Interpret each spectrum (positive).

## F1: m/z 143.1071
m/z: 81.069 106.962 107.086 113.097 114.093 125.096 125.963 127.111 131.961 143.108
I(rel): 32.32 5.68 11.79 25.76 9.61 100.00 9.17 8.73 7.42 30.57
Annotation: Ion C8H15O2+, likely [M+H]+ of C8H14O2; structure open. Eluted at 102 s.

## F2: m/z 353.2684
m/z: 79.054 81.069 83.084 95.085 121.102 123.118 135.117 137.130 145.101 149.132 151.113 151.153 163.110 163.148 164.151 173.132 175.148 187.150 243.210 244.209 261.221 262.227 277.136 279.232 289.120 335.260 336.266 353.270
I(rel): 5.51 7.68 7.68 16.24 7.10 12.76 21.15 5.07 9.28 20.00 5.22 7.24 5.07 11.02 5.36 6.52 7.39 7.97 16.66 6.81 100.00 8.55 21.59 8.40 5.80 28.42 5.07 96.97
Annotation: The ion is C21H37O4+. Eluted at 414 s.

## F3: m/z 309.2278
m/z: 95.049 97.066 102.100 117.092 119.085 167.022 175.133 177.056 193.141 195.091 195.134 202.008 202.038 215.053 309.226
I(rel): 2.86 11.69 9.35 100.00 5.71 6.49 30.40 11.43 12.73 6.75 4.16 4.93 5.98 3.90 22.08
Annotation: Main product ions: 193.141 C9H21O4+, 175.133 C9H19O3+, 119.085 C9H11+, 117.092 C6H13O2+, 97.066 C6H9O+. Ion C15H33O6+, likely [M+H]+ of C15H32O6; structure open. Class: Organooxygen compounds. Eluted at 182 s.
Candidates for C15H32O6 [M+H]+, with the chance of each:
  PPG (5), CC(O)COC(C)COC(C)COC(C)COC(C)CO (0.19)
  OCCCOCCCOCCCOCCCOCCCO (0.10)
  CC(O)COCC(C)OC(C)COCC(C)OC(C)CO (0.08)
  CC(O)COC(C)COCC(C)OCC(C)OCC(C)O (0.05)
  CC(O)COCC(C)OCC(C)OCC(C)OCC(C)O (in silico) (0.03)
  something else (0.55)

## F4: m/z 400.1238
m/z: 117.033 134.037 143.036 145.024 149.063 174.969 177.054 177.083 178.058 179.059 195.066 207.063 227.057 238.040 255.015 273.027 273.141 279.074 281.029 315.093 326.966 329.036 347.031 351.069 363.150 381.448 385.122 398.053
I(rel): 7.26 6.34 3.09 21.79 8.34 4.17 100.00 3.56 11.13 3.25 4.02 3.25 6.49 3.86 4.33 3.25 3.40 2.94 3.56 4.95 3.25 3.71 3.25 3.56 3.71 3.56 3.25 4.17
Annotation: Ion C17H22NO10+, likely [M+NH4]+ of C17H18O10; structure open. This ion alone may not settle the call. Eluted at 186 s.

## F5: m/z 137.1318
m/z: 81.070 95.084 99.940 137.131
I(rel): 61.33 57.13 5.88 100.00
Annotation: Peaks explained: 95.084 C7H11+, 81.070 C6H9+. The ion is C10H17+. Eluted at 206 s.

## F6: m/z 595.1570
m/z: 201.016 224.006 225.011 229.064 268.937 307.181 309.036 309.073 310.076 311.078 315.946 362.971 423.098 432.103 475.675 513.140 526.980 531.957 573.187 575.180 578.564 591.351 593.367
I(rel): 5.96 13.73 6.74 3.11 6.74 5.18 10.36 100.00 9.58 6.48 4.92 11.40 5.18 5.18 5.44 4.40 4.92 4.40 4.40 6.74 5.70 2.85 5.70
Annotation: The ion is C32H28NaO10+. Class: Coumarins and derivatives. Eluted at 281 s.

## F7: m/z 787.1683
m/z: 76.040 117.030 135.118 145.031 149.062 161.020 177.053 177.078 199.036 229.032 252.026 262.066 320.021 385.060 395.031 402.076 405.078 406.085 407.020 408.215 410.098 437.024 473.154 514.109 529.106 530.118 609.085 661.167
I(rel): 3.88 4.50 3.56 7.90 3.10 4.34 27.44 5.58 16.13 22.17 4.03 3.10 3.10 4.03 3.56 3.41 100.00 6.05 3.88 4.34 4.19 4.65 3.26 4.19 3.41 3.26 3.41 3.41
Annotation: Ion C34H36NaO20+, likely [2M+Na]+ of C17H18O10; structure open. This ion alone may not settle the call. Eluted at 185 s.

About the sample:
Source: Citrus medica
Instrument: maXis 4G
Strain: Citron
Material: leaf
Extract: ethanol
Dataset: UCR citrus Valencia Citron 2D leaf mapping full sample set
